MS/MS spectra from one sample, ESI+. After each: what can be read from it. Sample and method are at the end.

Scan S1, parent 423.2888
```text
69.0701 | 98 <C5H9+>
81.0699 | 21 <C6H9+>
83.0856 | 28 <C6H11+>
95.0854 | 21 <C7H11+>
135.0803 | 22 <C9H11O+>
187.0752 | 100 <C12H11O2+>
201.0908 | 20 <C13H13O2+>
227.1067 | 25 <C15H15O2+>
281.1529 | 28 <C19H21O2+>
423.2891 | 27 <C28H39O3+ (precursor)>
```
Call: Ion formula probably C28H39O3+. It comes off at 310 s.

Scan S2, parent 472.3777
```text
69.0701 | 45 <C5H9+>
81.0700 | 30 <C6H9+>
83.0856 | 28 <C6H11+>
93.0698 | 22 <C7H9+>
95.0855 | 43 <C7H11+>
107.0856 | 31 <C8H11+>
109.1011 | 33 <C8H13+>
119.0854 | 20 <C9H11+>
135.1167 | 21 <C10H15+>
472.3815 | 100 <C30H50NO3+ (precursor)>
```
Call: The ion is C30H50NO3+. It comes off at 308 s.

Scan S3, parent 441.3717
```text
69.0701 | 15 <C5H9+>
81.0699 | 16 <C6H9+>
95.0855 | 38 <C7H11+>
107.0855 | 18 <C8H11+>
109.1011 | 25 <C8H13+>
121.1012 | 18 <C9H13+>
133.1011 | 16 <C10H13+>
135.1167 | 19 <C10H15+>
149.0961 | 100 <C10H13O+>
189.1276 | 23 <C13H17O+>
```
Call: C30H49O2+; most likely C30H48O2 as [M+H]+. No structure assigned. Class: Prenol lipids. It comes off at 294 s.
Chance of each structure for C30H48O2 [M+H]+: allobetulone, CC1(C)CCC23CCC4(C)C(CCC5C6(C)CCC(=O)C(C)(C)C6CCC54C)C2C1OC3: 0.08 | Canophyllal, CC1C(=O)CCC2C1(C)CCC1C2(C)CCC2(C)C3CC(C)(C)CCC3(C=O)CCC12C: 0.06 | something else: 0.86

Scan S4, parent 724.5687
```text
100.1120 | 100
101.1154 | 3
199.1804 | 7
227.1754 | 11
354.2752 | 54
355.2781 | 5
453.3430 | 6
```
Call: No annotation. It comes off at 299 s.

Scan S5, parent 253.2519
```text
57.0703 | 90 <C4H9+>
67.0545 | 31 <C5H7+>
71.0858 | 100 <C5H11+>
81.0700 | 71 <C6H9+>
95.0855 | 35 <C7H11+>
97.1011 | 19 <C7H13+>
109.1011 | 32 <C8H13+>
123.1167 | 43 <C9H15+>
141.1273 | 77 <C9H17O+>
253.2522 | 37 <C17H33O+ (precursor)>
```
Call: The ion is C17H33O+. Class: Fatty Acyls. It comes off at 296 s.

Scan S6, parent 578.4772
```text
81.0699 | 9 <C6H9+>
95.0854 | 15 <C7H11+>
109.1011 | 10 <C8H13+>
121.1011 | 8 <C9H13+>
123.1166 | 12 <C9H15+>
137.1326 | 8 <C10H17+>
163.1481 | 9 <C12H19+>
191.1790 | 11 <C14H23+>
560.4684 | 16 <C35H62NO4+ loss of H2O>
578.4783 | 100 <C35H64NO5+ (precursor)>
```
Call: C35H64NO5+; most likely C35H63NO5 as [M+H]+. No structure assigned. It comes off at 306 s.
Chance of each structure for C35H63NO5 [M+H]+: 35-Amino-30,31,32,33,34-bacteriohopanepentol, CC(C(O)C(O)C(O)C(O)C(O)CN)C1CCC2(C)C1CCC1(C)C2CCC2C3(C)CCCC(C)(C)C3CCC21C: 0.07 | CC1(C)CCCC2(C)C1CCC1(C)C2CCC2C3(C)CCC(C(CO)CC(O)C(O)C(O)C(O)CN)C3CCC21C: 0.03 | something else: 0.90

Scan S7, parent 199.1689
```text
55.0547 | 48 <C4H7+>
57.0704 | 36 <C4H9+>
69.0702 | 72 <C5H9+>
74.0966 | 71
81.0700 | 44 <C6H9+>
83.0856 | 100 <C6H11+>
97.1012 | 63 <C7H13+>
107.0854 | 50 <C8H11+ loss of C4H12O2>
121.1012 | 38 <C9H13+ loss of C3H10O2>
163.1482 | 94 <C12H19+ loss of 2 H2O>
```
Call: The ion is C12H23O2+. It comes off at 289 s.
Chance of each structure: 5-Dodecanolide, CCCCCCCC1CCCC(=O)O1 as [M+H]+: 0.30 | 3-hydroxylauric acid, CCCCCCCCCC(O)CC(=O)O as [M+H-H2O]+: 0.03 | something else: 0.67

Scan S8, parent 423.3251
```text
81.0700 | 51 <C6H9+>
95.0855 | 40 <C7H11+>
107.0855 | 35 <C8H11+>
109.1011 | 79 <C8H13+>
121.1011 | 46 <C9H13+>
159.1168 | 28 <C12H15+>
165.1275 | 27 <C11H17O+>
201.1637 | 29 <C15H21+>
285.2205 | 48 <C20H29O+>
423.3270 | 100 <C29H43O2+ (precursor)>
```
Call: The ion is C29H43O2+. It comes off at 287 s.

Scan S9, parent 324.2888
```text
57.0703 | 68 <C4H9+>
62.0604 | 100 <C2H8NO+>
69.0701 | 49 <C5H9+>
71.0857 | 67 <C5H11+>
81.0699 | 47 <C6H9+>
83.0855 | 52 <C6H11+>
95.0854 | 54 <C7H11+>
97.1011 | 49 <C7H13+>
247.2416 | 68 <C18H31+ loss of C2H7NO2>
265.2520 | 67 <C18H33O+ loss of C2H5NO>
```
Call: Fragments are those of a N-acylethanolamine. Mass fits NAE 18:2, C20H37NO2, as [M+H]+. It comes off at 289 s.

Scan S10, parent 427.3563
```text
69.0702 | 41 <C5H9+>
95.0855 | 60 <C7H11+>
109.1011 | 69 <C8H13+>
111.0803 | 38 <C7H11O+>
123.1167 | 41 <C9H15+>
125.0960 | 36 <C8H13O+>
133.1011 | 53 <C10H13+>
287.2363 | 34 <C20H31O+>
391.3369 | 30 <C29H43+ loss of 2 H2O>
409.3473 | 100 <C29H45O+ loss of H2O>
```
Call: The ion is C29H47O2+. It comes off at 300 s.

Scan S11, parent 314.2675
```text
57.0703 | 18 <C4H9+>
69.0701 | 9 <C5H9+>
71.0858 | 19 <C5H11+>
76.0395 | 100 <C2H6NO2+>
81.0698 | 12 <C6H9+>
83.0855 | 10 <C6H11+>
85.1013 | 10 <C6H13+>
95.0855 | 18 <C7H11+>
254.2842 | 10
296.3304 | 12
```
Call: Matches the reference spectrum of N-palmitoylglycine. Formula C18H35NO3, ion [M+H]+, structure CCCCCCCCCCCCCCCC(=O)NCC(=O)O. Branching and double-bond position are not determined by this spectrum. It comes off at 302 s.

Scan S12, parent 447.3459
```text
69.0702 | 30 <C5H9+>
81.0700 | 58 <C6H9+>
95.0855 | 59 <C7H11+>
107.0855 | 25 <C8H11+>
109.1011 | 37 <C8H13+>
123.1168 | 25 <C9H15+>
149.0961 | 100 <C10H13O+>
150.0994 | 24
151.0752 | 45 <C9H11O2+>
429.3365 | 45 <C28H45O3+ loss of H2O>
```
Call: Ion formula probably C28H47O4+. Another ion of the same compound would help confirm this. It comes off at 295 s.

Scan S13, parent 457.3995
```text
69.0701 | 62 <C5H9+>
89.0597 | 58
95.0855 | 86 <C7H11+>
107.0854 | 57 <C8H11+>
109.1012 | 100 <C8H13+>
121.0648 | 78 <C8H9O+>
121.1012 | 60 <C9H13+>
133.1010 | 59 <C10H13+>
135.1166 | 63 <C10H15+>
149.0961 | 83 <C10H13O+>
```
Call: The ion is C31H53O2+. It comes off at 286 s.

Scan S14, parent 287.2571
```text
55.0547 | 40 <C4H7+>
57.0703 | 100 <C4H9+>
69.0702 | 92 <C5H9+>
71.0858 | 83 <C5H11+>
81.0699 | 53 <C6H9+>
83.0856 | 67 <C6H11+>
95.0854 | 52 <C7H11+>
97.1012 | 59 <C7H13+>
121.1009 | 42 <C9H13+>
233.2274 | 41 <C17H29+ loss of 3 H2O>
```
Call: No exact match. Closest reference: 16-hydroxypalmitic acid, O=C(O)CCCCCCCCCCCCCCCO ([M+H]+ 273.2424), shifted by +14.0157 (+CH2). Likely C17H34O3, observed as [M+H]+. Suggests one more CH2 (methylated form or homolog). The formula is firmer than the structure. It comes off at 287 s.

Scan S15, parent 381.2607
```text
82.9449 | 2
89.0597 | 12
109.1011 | 2 <C8H13+>
112.9999 | 3
133.0858 | 8
169.0261 | 4
195.1225 | 13 <C8H19O5+>
343.2211 | 3
349.2350 | 11 <C19H34NaO4+ loss of CH4O>
381.2608 | 100 <C20H38NaO5+ (precursor)>
```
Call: C20H38NaO5+; most likely C20H38O5 as [M+Na]+. No structure assigned. It comes off at 292 s.

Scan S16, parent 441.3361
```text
81.0700 | 42 <C6H9+>
95.0855 | 48 <C7H11+>
107.0855 | 41 <C8H11+>
133.1012 | 41 <C10H13+>
135.0804 | 48 <C9H11O+>
189.1636 | 42 <C14H21+>
405.3155 | 51 <C29H41O+ loss of 2 H2O>
412.3209 | 44
423.3268 | 44 <C29H43O2+ loss of H2O>
441.3354 | 100 <C29H45O3+ (precursor)>
```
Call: The ion is C29H45O3+. It comes off at 297 s.

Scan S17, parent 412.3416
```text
81.0700 | 18 <C6H9+>
85.1012 | 39 <C6H13+>
95.0855 | 18 <C7H11+>
109.1012 | 21 <C8H13+>
135.1167 | 13 <C10H15+>
334.3098 | 22 <C22H40NO+ loss of C2H6O3>
352.3209 | 100 <C22H42NO2+ loss of C2H4O2>
376.3209 | 33 <C24H42NO2+ loss of 2 H2O>
394.3315 | 91 <C24H44NO3+ loss of H2O>
395.3335 | 17
```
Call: The ion is C24H46NO4+. It comes off at 285 s.

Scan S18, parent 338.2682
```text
57.0703 | 16 <C4H9+>
69.0701 | 13 <C5H9+>
71.0857 | 12 <C5H11+>
83.0856 | 12 <C6H11+>
97.1012 | 9 <C7H13+>
113.0596 | 10 <C6H9O2+>
123.0803 | 9 <C8H11O+>
139.0753 | 12 <C8H11O2+>
295.2623 | 57 <C19H35O2+ loss of HNCO>
338.2684 | 100 <C20H36NO3+ (precursor)>
```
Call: The ion is C20H36NO3+. It comes off at 292 s.

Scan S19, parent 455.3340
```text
69.0702 | 2 <C5H9+>
95.0855 | 2 <C7H11+>
115.0365 | 35 <C3H8NaO3+>
121.1010 | 1
135.0803 | 5 <C9H11O+>
149.0961 | 1 <C10H13O+>
175.1116 | 2 <C12H15O+>
261.1846 | 1
363.2874 | 2
455.3342 | 100 <C24H48NaO6+ (precursor)>
```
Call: C24H48NaO6+; most likely C24H48O6 as [M+Na]+. No structure assigned. It comes off at 291 s.

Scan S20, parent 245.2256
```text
81.0699 | 16 <C6H9+>
91.0543 | 29 <C7H7+>
95.0855 | 20 <C7H11+>
119.0853 | 30 <C9H11+>
121.1010 | 24 <C9H13+>
133.1011 | 46 <C10H13+>
147.1165 | 29 <C11H15+ loss of C7H14>
161.1323 | 23 <C12H17+ loss of C6H12>
175.1474 | 17 <C13H19+ loss of C5H10>
245.2263 | 100 <C18H29+ (precursor)>
```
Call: The ion is C18H29+. It comes off at 296 s.

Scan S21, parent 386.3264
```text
69.0704 | 7 <C5H9+>
72.0810 | 100 <C4H10N+>
81.0701 | 7 <C6H9+>
87.0439 | 11 <C4H7O2+>
95.0857 | 9 <C7H11+>
104.0529 | 7
118.0861 | 63 <C5H12NO2+>
150.0588 | 9
345.2391 | 24
368.3150 | 12 <C22H42NO3+ loss of H2O>
```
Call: The ion is C22H44NO4+. It comes off at 304 s.

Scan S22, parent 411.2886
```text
69.0701 | 13 <C5H9+>
81.0699 | 10 <C6H9+>
95.0855 | 17 <C7H11+>
109.1012 | 14 <C8H13+>
121.0647 | 100 <C8H9O+>
135.0803 | 11 <C9H11O+>
147.0804 | 20 <C10H11O+>
149.1325 | 11 <C11H17+>
161.0958 | 11 <C11H13O+>
173.0962 | 16 <C12H13O+>
```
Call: The ion is C27H39O3+. Class: Steroids and steroid derivatives. It comes off at 290 s.

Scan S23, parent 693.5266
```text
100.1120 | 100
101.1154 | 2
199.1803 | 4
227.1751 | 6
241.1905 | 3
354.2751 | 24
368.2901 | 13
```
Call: Unknown. It comes off at 310 s.

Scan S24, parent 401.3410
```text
81.0699 | 29 <C6H9+>
95.0855 | 44 <C7H11+>
109.1011 | 31 <C8H13+>
133.1010 | 22 <C10H13+>
213.1643 | 30 <C16H21+>
231.1741 | 30 <C16H23O+>
343.2220 | 36
365.3202 | 28 <C27H41+ loss of 2 H2O>
383.3308 | 100 <C27H43O+ loss of H2O>
401.3426 | 29 <C27H45O2+ (precursor)>
```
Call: The ion is C27H45O2+. Class: Steroids and steroid derivatives. It comes off at 297 s.

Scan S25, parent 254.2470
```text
57.0703 | 61 <C4H9+>
69.0701 | 70 <C5H9+>
71.0857 | 39 <C5H11+>
81.0700 | 47 <C6H9+>
83.0856 | 82 <C6H11+>
87.0441 | 75
95.0854 | 46 <C7H11+>
97.1012 | 68 <C7H13+>
219.2111 | 60 <C16H27+ loss of H2O + NH3>
254.2476 | 100 <C16H32NO+ (precursor)>
```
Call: The ion is C16H32NO+. It comes off at 292 s.

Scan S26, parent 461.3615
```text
69.0701 | 13 <C5H9+>
81.0700 | 19 <C6H9+>
83.0857 | 9 <C6H11+>
95.0855 | 18 <C7H11+>
109.1011 | 15 <C8H13+>
123.1165 | 9 <C9H15+>
149.0961 | 13 <C10H13O+>
165.0910 | 100 <C10H13O2+>
205.1220 | 9 <C13H17O2+>
443.3546 | 10
```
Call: The ion is C29H49O4+. It comes off at 294 s.

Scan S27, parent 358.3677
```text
60.0448 | 100 <C2H6NO+>
67.0546 | 10 <C5H7+>
81.0700 | 16 <C6H9+>
83.0856 | 12 <C6H11+>
95.0854 | 23 <C7H11+>
109.1010 | 10 <C8H13+>
310.3454 | 17 <C21H44N+ loss of CH4O2>
322.3457 | 18 <C22H44N+ loss of 2 H2O>
340.3571 | 98 <C22H46NO+ loss of H2O>
358.3679 | 46 <C22H48NO2+ (precursor)>
```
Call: C22H48NO2+; most likely C22H47NO2 as [M+H]+. No structure assigned. It comes off at 307 s.

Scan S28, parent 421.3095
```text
93.0698 | 7 <C7H9+>
97.0647 | 13 <C6H9O+>
135.0803 | 100 <C9H11O+>
139.1116 | 26 <C9H15O+>
149.0960 | 16 <C10H13O+>
149.1324 | 25 <C11H17+>
175.1116 | 28 <C12H15O+>
227.1793 | 23 <C17H23+>
245.1896 | 53 <C17H25O+>
421.3096 | 9 <C29H41O2+ (precursor)>
```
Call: Ion formula probably C29H41O2+. It comes off at 311 s.

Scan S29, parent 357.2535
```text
88.0757 | 6 <C4H10NO+>
90.0550 | 10 <C3H8NO2+>
95.0855 | 6 <C7H11+>
106.0860 | 6 <C4H12NO2+>
187.1228 | 6 <C12H15N2+>
256.1933 | 7 <C17H24N2+•>
311.2490 | 8 <C21H31N2+ loss of CH2O2>
339.2419 | 18 <C22H31N2O+ loss of H2O>
340.3578 | 5
357.2526 | 100 <C22H33N2O2+ (precursor)>
```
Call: Ion formula probably C22H33N2O2+. It comes off at 291 s.

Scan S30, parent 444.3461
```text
57.0703 | 20 <C4H9+>
69.0701 | 100 <C5H9+>
83.0855 | 32 <C6H11+>
125.1324 | 21 <C9H17+>
133.1010 | 38 <C10H13+>
267.1736 | 22
285.1841 | 72 <C19H25O2+>
391.2989 | 16 <C28H39O+ loss of 2 H2O + NH3>
409.3093 | 86 <C28H41O2+ loss of H2O + NH3>
427.3197 | 17 <C28H43O3+ loss of NH3>
```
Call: The ion is C28H46NO3+. It comes off at 307 s.

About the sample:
Source given for the study: environmental samples
Mass spectrometer: Q Exactive
Preparation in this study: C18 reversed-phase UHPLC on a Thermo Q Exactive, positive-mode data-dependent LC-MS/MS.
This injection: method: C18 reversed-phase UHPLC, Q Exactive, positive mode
Dataset: EMP 500 Metabolomics
Accession: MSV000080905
